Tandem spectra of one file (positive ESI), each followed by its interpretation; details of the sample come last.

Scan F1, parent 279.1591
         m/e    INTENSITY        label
    149.0236          999 C8H5O3+ (loss of C8H18O)
    180.8956           44
    198.8960           56
-> Likely formula C16H22O4 ([M+H]+, ion C16H23O4+). Class: Benzene and substituted derivatives. RT 2.2 min.
Structure candidates for C16H22O4 [M+H]+, most likely first: 0.25 Diisobutyl phthalate, CC(C)COC(=O)c1ccccc1C(=O)OCC(C)C | 0.07 Octyl hydrogen phthalate, CCCCCCCCOC(=O)c1ccccc1C(=O)O | 0.06 Dibutyl phthalate, CCCCOC(=O)c1ccccc1C(=O)OCCCC | 0.62 something else

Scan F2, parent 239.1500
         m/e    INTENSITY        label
    133.0860          999 C6H13O3+ (piece *CCOCCOCCO)
    151.0967          112 C6H15O4+ (piece *OCCOCCOCCO)
    177.1123          144 C8H17O4+ (piece *CCOCCOCCOCCO)
    195.1228          107 C8H19O5+ (loss of C2H4O)
    239.1500          409 C10H23O6+ (precursor)
-> pentaethylene glycol, OCCOCCOCCOCCOCCO; C10H22O6, [M+H]+. No standard was run. Class: Organooxygen compounds. RT 2.6 min.
Structure candidates for C10H22O6 [M+H]+, most likely first: 0.93 pentaethylene glycol, OCCOCCOCCOCCOCCO | 0.07 something else

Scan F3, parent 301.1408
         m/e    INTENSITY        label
    240.1475          999 C15H21NaO+•
    241.1766           91
    245.1270           40
    283.0965          105
    301.1383           85 C16H22NaO4+ (precursor)
-> Likely formula C16H22O4 ([M+Na]+, ion C16H22NaO4+). Another ion of the same compound would help confirm this. RT 18.2 min.

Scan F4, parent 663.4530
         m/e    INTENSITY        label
    439.2038           72 C26H32O4P+
    440.2072          106
    495.2667          432 C30H40O4P+ (loss of C12H24)
    496.2698          999 C30H41O4P+•
    551.3297          209 C34H48O4P+ (loss of C8H16)
    552.3332          918 C34H49O4P+•
    608.3961          296 C38H57O4P+•
-> C42H63O4P, [M+H]+: Tris(2,4-di-tert-butylphenyl)phosphate or an isomer (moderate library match). O(c1ccc(C(C)(C)C)cc1C(C)(C)C)P(=O)(Oc1ccc(C(C)(C)C)cc1C(C)(C)C)Oc1ccc(C(C)(C)C)cc1C(C)(C)C. Belongs to Organic phosphoric acids and derivatives. RT 21.5 min.

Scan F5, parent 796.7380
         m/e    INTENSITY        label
     95.0854          131     C7H11+
     97.1012           45     C7H13+
    109.1013          107     C8H13+
    123.1170           65     C9H15+
    211.2063           63   C14H27O+
    239.2373          112   C16H31O+
    495.4420           73  C31H59O4+
    523.4727          999  C33H63O4+
    537.4885          175  C34H65O4+
    551.5041          515  C35H67O4+
-> Level 3: TG 46:0 | C49H94O6 | [M+NH4]+. RT 27.7 min.

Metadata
MS platform: LTQ Velos ETD
Study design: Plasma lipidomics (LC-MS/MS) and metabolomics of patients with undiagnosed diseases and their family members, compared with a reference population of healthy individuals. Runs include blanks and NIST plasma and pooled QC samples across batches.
Run type: blank
Method: LC-MS/MS lipidomics, positive mode
Project: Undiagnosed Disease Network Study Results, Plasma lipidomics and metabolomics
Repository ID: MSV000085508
